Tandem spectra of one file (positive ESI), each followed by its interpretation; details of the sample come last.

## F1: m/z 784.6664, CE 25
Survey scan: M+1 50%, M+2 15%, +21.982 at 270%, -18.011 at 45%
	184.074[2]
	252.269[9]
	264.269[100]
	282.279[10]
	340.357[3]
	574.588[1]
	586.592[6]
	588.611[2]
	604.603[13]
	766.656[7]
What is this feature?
Head-group and chain ions give hexosylceramide: HexCer 18:1;O2/22:0, C46H89NO8, [M+H]+. Retention time: 12.0 min.

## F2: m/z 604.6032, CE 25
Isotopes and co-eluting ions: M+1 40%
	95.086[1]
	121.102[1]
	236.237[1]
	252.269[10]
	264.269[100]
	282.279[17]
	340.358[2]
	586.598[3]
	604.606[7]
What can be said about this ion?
Fragments are those of a ceramide. Mass fits Cer 18:1;O2/22:0, C40H79NO3, as [M+H-H2O]+. Retention time: 12.0 min.

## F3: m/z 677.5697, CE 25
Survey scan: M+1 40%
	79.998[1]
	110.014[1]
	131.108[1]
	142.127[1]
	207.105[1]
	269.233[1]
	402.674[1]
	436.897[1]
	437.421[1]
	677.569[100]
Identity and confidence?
No annotation. Retention time: 12.0 min.

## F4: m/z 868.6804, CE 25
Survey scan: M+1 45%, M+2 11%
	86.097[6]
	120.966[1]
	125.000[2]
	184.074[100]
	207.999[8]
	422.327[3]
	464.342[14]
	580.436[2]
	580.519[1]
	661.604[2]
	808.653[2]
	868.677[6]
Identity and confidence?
phosphatidylcholine; PC 42:3; C50H94NO8P; [M+H]+. Retention time: 12.0 min.

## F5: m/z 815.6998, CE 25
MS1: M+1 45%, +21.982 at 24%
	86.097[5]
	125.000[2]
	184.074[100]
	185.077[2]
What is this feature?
[M+H]+ of SM 42:1;O2, C47H95N2O6P. (p = 0.92). Retention time: 12.0 min.

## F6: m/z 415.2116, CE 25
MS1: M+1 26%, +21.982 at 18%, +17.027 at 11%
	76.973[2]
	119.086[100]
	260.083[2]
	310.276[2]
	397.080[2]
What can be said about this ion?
Ion formula C24H31O6+; adduct and structure open. (p = 0.92). Retention time: 12.0 min.
Chance of each structure: Schizandrin, COc1cc2c(c(OC)c1OC)-c1c(cc(OC)c(OC)c1OC)CC(C)(O)C(C)C2 as [M+H-H2O]+, p=30%; Dimethyldibenzylidene sorbitol, Cc1ccc(C2OC3COC(c4ccc(C)c(C)c4)OC3C(C(O)CO)O2)cc1C as [M+H]+, p=6%; CCc1ccc(C2OC3COC(c4ccc(CC)cc4)OC3C(C(O)CO)O2)cc1 as [M+H]+, p=4%; something else, p=60%

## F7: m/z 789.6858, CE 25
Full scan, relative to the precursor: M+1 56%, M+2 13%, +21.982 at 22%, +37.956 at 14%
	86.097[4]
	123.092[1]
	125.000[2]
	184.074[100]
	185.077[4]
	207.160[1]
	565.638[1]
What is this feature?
Fragments are those of a sphingomyelin. Mass fits SM 40:0;O2, C45H93N2O6P, as [M+H]+. Retention time: 12.1 min.

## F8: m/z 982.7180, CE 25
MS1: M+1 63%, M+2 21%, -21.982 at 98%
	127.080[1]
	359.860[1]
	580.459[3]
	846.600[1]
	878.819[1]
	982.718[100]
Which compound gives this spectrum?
[M+Na]+ of Hex2Cer 41:1;O2, C53H101NO13. Another ion of the same compound would help confirm this. (p = 0.93). Retention time: 12.1 min.

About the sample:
Source: Homo sapiens
Acquired on: Thermo Q Exactive Orbitrap
Run details: method: positive ion mode; medium: DMEM with 10% fetal bovine serum; extract: methanol-chloroform lipid extraction; material: renal cancer cells; strain: RCC4; genotype: STBD1 knockdown (shSTBD1)
Project: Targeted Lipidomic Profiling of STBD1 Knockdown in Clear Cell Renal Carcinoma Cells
